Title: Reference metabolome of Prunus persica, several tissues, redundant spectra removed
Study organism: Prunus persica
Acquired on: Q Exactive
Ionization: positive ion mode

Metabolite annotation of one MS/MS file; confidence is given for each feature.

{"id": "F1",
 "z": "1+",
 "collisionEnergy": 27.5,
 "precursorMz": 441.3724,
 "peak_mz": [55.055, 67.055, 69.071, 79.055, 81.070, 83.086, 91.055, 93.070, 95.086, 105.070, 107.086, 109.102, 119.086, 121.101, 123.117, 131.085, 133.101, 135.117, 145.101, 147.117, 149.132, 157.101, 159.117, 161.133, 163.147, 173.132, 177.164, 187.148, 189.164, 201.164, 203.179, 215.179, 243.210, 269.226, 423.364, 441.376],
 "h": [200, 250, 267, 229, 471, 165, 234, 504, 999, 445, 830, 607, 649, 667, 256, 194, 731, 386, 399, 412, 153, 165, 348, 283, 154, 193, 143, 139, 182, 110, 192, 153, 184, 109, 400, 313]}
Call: Ion formula C30H49O2+; adduct and structure open. Likely class: Prenol lipids.
Structure candidates for C30H48O2 [M+H]+, most likely first: 0.08 allobetulone, CC1(C)CCC23CCC4(C)C(CCC5C6(C)CCC(=O)C(C)(C)C6CCC54C)C2C1OC3; 0.04 Betulinaldehyde, C=C(C)C1CCC2(C=O)CCC3(C)C(CCC4C5(C)CCC(O)C(C)(C)C5CCC43C)C12; 0.04 CC1(C)CCC23CCC4(C)C(CCC5C6(C)C(=O)CCC(C)(C)C6CCC54C)C2C1OC3; 0.03 C=C(C=O)C1CCC2(C)CCC3(C)C(CCC4C5(C)CCC(O)C(C)(C)C5CCC43C)C12; 0.81 none of these
Assigned peaks: 441.376 precursor; 423.364 C30H47O+ (H2O lost); 269.226 C20H29+ (C10H20O2 lost); 215.179 C16H23+; 203.179 C15H23+; 201.164 C15H21+; 189.164 C14H21+; 187.148 C14H19+; 177.164 C13H21+; 173.132 C13H17+; 163.147 C12H19+; 161.133 C12H17+; 159.117 C12H15+; 157.101 C12H13+; 149.132 C11H17+; 147.117 C11H15+; 145.101 C11H13+; 135.117 C10H15+; 133.101 C10H13+; 131.085 C10H11+; 123.117 C9H15+; 121.101 C9H13+; 119.086 C9H11+; 109.102 C8H13+; 107.086 C8H11+; 105.070 C8H9+; 95.086 C7H11+; 93.070 C7H9+; 91.055 C7H7+; 83.086 C6H11+; 81.070 C6H9+; 79.055 C6H7+; 69.071 C5H9+; 67.055 C5H7+; 55.055 C4H7+

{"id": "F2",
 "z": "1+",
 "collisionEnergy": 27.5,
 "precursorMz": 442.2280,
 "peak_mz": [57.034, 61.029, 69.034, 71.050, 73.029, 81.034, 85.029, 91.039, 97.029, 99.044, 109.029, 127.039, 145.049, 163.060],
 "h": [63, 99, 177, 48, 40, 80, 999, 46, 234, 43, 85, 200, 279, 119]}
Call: C18H36NO11+; most likely C18H32O11 as [M+NH4]+. No structure assigned. Likely class: Fatty Acyls.
Assigned peaks: 163.060 C6H11O5+; 145.049 C6H9O4+; 127.039 C6H7O3+; 109.029 C6H5O2+; 99.044 C5H7O2+; 97.029 C5H5O2+; 91.039 C3H7O3+; 85.029 C4H5O2+; 81.034 C5H5O+; 73.029 C3H5O2+; 71.050 C4H7O+; 69.034 C4H5O+; 61.029 C2H5O2+; 57.034 C3H5O+

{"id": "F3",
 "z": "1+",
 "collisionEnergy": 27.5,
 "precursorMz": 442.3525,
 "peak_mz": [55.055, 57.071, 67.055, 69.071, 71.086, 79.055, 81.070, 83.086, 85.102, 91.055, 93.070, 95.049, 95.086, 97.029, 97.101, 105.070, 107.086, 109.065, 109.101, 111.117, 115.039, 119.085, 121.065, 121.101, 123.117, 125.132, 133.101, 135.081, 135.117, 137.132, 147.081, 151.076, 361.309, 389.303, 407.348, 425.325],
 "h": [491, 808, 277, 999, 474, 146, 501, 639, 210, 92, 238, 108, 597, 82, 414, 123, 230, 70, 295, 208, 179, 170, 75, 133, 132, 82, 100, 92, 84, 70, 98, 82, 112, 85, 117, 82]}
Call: Ion formula C25H48NO5+; adduct and structure open.
Assigned peaks: 425.325 C25H45O5+ (NH3 lost); 151.076 C9H11O2+; 147.081 C10H11O+; 137.132 C10H17+; 135.117 C10H15+; 135.081 C9H11O+; 133.101 C10H13+; 125.132 C9H17+; 123.117 C9H15+; 121.101 C9H13+; 121.065 C8H9O+; 119.085 C9H11+; 115.039 C5H7O3+; 111.117 C8H15+; 109.101 C8H13+; 109.065 C7H9O+; 107.086 C8H11+; 105.070 C8H9+; 97.101 C7H13+; 97.029 C5H5O2+; 95.086 C7H11+; 95.049 C6H7O+; 93.070 C7H9+; 91.055 C7H7+; 85.102 C6H13+; 83.086 C6H11+; 81.070 C6H9+; 79.055 C6H7+; 71.086 C5H11+; 69.071 C5H9+; 67.055 C5H7+; 57.071 C4H9+; 55.055 C4H7+

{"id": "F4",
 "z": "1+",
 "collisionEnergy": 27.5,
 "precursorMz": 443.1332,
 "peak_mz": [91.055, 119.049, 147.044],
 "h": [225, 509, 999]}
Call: Ion formula probably C23H23O9+.
Assigned peaks: 147.044 C9H7O2+; 119.049 C8H7O+; 91.055 C7H7+

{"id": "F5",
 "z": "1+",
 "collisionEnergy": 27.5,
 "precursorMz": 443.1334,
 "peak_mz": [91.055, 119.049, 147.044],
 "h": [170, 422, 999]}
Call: Ion formula probably C23H23O9+.
Assigned peaks: 147.044 C9H7O2+; 119.049 C8H7O+; 91.055 C7H7+

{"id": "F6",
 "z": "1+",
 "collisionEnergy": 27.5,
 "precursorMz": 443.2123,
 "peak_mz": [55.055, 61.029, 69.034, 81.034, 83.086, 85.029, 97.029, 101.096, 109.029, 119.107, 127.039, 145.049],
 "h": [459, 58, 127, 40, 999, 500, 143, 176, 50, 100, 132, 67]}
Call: C18H35O12+; most likely C18H34O12 as [M+H]+. No structure assigned. Likely class: Fatty Acyls.
Assigned peaks: 145.049 C6H9O4+; 127.039 C6H7O3+; 119.107 C6H15O2+; 109.029 C6H5O2+; 101.096 C6H13O+; 97.029 C5H5O2+; 85.029 C4H5O2+; 83.086 C6H11+; 81.034 C5H5O+; 69.034 C4H5O+; 61.029 C2H5O2+; 55.055 C4H7+

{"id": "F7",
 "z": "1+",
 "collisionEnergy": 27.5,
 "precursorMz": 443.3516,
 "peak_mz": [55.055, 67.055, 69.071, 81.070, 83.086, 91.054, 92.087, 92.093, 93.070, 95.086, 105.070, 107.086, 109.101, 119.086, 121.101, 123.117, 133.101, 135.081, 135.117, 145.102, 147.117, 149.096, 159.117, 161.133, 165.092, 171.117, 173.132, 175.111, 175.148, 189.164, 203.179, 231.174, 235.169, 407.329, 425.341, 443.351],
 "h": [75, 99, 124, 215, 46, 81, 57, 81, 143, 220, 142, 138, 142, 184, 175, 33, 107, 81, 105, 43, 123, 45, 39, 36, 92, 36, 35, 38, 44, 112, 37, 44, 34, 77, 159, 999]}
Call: Ion formula C29H47O3+; adduct and structure open. Likely class: Steroids and steroid derivatives.
Assigned peaks: 443.351 precursor; 425.341 C29H45O2+ (H2O lost); 235.169 C15H23O2+; 231.174 C16H23O+; 203.179 C15H23+; 189.164 C14H21+; 175.148 C13H19+; 175.111 C12H15O+; 173.132 C13H17+; 171.117 C13H15+; 165.092 C10H13O2+; 161.133 C12H17+; 159.117 C12H15+; 149.096 C10H13O+; 147.117 C11H15+; 145.102 C11H13+; 135.117 C10H15+; 135.081 C9H11O+; 133.101 C10H13+; 123.117 C9H15+; 121.101 C9H13+; 119.086 C9H11+; 109.101 C8H13+; 107.086 C8H11+; 105.070 C8H9+; 95.086 C7H11+; 93.070 C7H9+; 91.054 C7H7+; 83.086 C6H11+; 81.070 C6H9+; 69.071 C5H9+; 67.055 C5H7+; 55.055 C4H7+

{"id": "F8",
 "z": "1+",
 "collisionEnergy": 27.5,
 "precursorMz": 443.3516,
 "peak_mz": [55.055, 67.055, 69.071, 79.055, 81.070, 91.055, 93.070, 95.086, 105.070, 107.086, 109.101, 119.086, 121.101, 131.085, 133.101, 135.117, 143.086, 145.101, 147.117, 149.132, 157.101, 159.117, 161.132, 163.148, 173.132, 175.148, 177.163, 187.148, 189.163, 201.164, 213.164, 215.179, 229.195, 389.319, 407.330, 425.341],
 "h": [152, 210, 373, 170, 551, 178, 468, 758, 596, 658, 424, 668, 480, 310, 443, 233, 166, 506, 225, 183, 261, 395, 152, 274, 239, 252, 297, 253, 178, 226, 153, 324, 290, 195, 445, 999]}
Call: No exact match. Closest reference: Asiatic Acid, CC1CCC2(C(=O)O)CCC3(C)C(=CCC4C5(C)CC(O)C(O)C(C)(CO)C5CCC43C)C2C1C ([M+H-H2O]+ 471.3469), shifted by -27.9949 (-CO). Ion formula C29H47O3+. Treat the relationship as a lead only.
Assigned peaks: 425.341 C29H45O2+ (H2O lost); 407.330 C29H43O+ (2 H2O lost); 215.179 C16H23+; 213.164 C16H21+; 201.164 C15H21+; 189.163 C14H21+; 187.148 C14H19+; 177.163 C13H21+; 175.148 C13H19+; 173.132 C13H17+; 163.148 C12H19+; 161.132 C12H17+; 159.117 C12H15+; 157.101 C12H13+; 149.132 C11H17+; 147.117 C11H15+; 145.101 C11H13+; 143.086 C11H11+; 135.117 C10H15+; 133.101 C10H13+; 131.085 C10H11+; 121.101 C9H13+; 119.086 C9H11+; 109.101 C8H13+; 107.086 C8H11+; 105.070 C8H9+; 95.086 C7H11+; 93.070 C7H9+; 91.055 C7H7+; 81.070 C6H9+; 79.055 C6H7+; 69.071 C5H9+; 67.055 C5H7+; 55.055 C4H7+

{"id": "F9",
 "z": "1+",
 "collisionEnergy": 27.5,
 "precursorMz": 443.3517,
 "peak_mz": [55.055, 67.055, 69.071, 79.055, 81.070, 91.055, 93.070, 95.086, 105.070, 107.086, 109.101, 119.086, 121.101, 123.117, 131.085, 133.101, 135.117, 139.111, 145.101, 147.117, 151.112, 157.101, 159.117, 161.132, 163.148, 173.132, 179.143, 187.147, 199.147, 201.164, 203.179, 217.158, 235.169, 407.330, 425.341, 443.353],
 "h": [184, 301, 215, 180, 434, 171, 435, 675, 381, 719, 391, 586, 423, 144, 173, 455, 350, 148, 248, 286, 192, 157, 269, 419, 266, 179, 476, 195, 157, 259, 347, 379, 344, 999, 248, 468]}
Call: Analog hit: Protopanaxatriol | CC(C)=CCCC(C)(O)C1CCC2(C)C1C(O)CC1C3(C)CCC(O)C(C)(C)C3C(O)CC12C | [M+H-2H2O]+ | delta +1.9793 | +O -CH2. That gives C29H47O3+. The scaffold is a hypothesis.
Assigned peaks: 443.353 precursor; 425.341 C29H45O2+ (H2O lost); 407.330 C29H43O+ (2 H2O lost); 217.158 C15H21O+; 203.179 C15H23+; 201.164 C15H21+; 179.143 C12H19O+; 173.132 C13H17+; 163.148 C12H19+; 161.132 C12H17+; 159.117 C12H15+; 157.101 C12H13+; 151.112 C10H15O+; 147.117 C11H15+; 145.101 C11H13+; 135.117 C10H15+; 133.101 C10H13+; 131.085 C10H11+; 123.117 C9H15+; 121.101 C9H13+; 119.086 C9H11+; 109.101 C8H13+; 107.086 C8H11+; 105.070 C8H9+; 95.086 C7H11+; 93.070 C7H9+; 91.055 C7H7+; 81.070 C6H9+; 79.055 C6H7+; 69.071 C5H9+; 67.055 C5H7+; 55.055 C4H7+

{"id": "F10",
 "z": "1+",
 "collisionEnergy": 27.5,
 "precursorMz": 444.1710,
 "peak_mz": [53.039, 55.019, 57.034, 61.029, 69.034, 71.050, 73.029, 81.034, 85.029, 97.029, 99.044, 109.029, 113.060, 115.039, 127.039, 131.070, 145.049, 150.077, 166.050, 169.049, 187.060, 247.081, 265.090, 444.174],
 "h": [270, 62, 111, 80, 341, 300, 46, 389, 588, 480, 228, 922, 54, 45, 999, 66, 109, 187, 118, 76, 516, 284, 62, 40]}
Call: C16H30NO13+; most likely C16H26O13 as [M+NH4]+. No structure assigned. Likely class: Organooxygen compounds.
Assigned peaks: 444.174 precursor; 247.081 C10H15O7+ (C6H15NO6 lost); 187.060 C8H11O5+; 169.049 C8H9O4+; 166.050 C8H8NO3+; 150.077 C5H12NO4+; 145.049 C6H9O4+; 131.070 C6H11O3+; 127.039 C6H7O3+; 115.039 C5H7O3+; 113.060 C6H9O2+; 109.029 C6H5O2+; 99.044 C5H7O2+; 97.029 C5H5O2+; 85.029 C4H5O2+; 81.034 C5H5O+; 73.029 C3H5O2+; 71.050 C4H7O+; 69.034 C4H5O+; 61.029 C2H5O2+; 57.034 C3H5O+; 55.019 C3H3O+; 53.039 C4H5+

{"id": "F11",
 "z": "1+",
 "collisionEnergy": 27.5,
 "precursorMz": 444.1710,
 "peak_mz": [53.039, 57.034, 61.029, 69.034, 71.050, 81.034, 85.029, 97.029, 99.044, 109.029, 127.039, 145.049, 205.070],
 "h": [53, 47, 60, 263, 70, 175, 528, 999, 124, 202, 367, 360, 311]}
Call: C16H30NO13+; most likely C16H26O13 as [M+NH4]+. No structure assigned.
Structure candidates for C16H26O13 [M+NH4]+, most likely first: 0.06 CC(=O)OCC1OC(OC2(CO)OC(CO)C(OC(C)=O)C2O)C(O)C(O)C1O; 0.05 CC(=O)OCC1OC(OC2(CO)OC(CO)C(O)C2OC(C)=O)C(O)C(O)C1O; 0.04 CC(=O)OCC1OC(OC2OC(COC(C)=O)C(O)C(O)C2O)C(O)C(O)C1O; 0.03 CC(=O)OCC1OC(OC2(CO)OC(COC(C)=O)C(O)C2O)C(O)C(O)C1O; 0.82 none of these
Assigned peaks: 205.070 C8H13O6+; 145.049 C6H9O4+; 127.039 C6H7O3+; 109.029 C6H5O2+; 99.044 C5H7O2+; 97.029 C5H5O2+; 85.029 C4H5O2+; 81.034 C5H5O+; 71.050 C4H7O+; 69.034 C4H5O+; 61.029 C2H5O2+; 57.034 C3H5O+; 53.039 C4H5+

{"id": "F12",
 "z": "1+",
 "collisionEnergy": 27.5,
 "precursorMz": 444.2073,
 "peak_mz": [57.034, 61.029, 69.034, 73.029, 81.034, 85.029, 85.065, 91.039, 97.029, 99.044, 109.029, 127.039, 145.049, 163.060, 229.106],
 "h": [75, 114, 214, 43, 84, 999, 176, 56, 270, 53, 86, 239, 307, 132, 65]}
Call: C17H34NO12+; most likely C17H30O12 as [M+NH4]+. No structure assigned.
Assigned peaks: 229.106 C11H17O5+; 163.060 C6H11O5+; 145.049 C6H9O4+; 127.039 C6H7O3+; 109.029 C6H5O2+; 99.044 C5H7O2+; 97.029 C5H5O2+; 91.039 C3H7O3+; 85.065 C5H9O+; 85.029 C4H5O2+; 81.034 C5H5O+; 73.029 C3H5O2+; 69.034 C4H5O+; 61.029 C2H5O2+; 57.034 C3H5O+
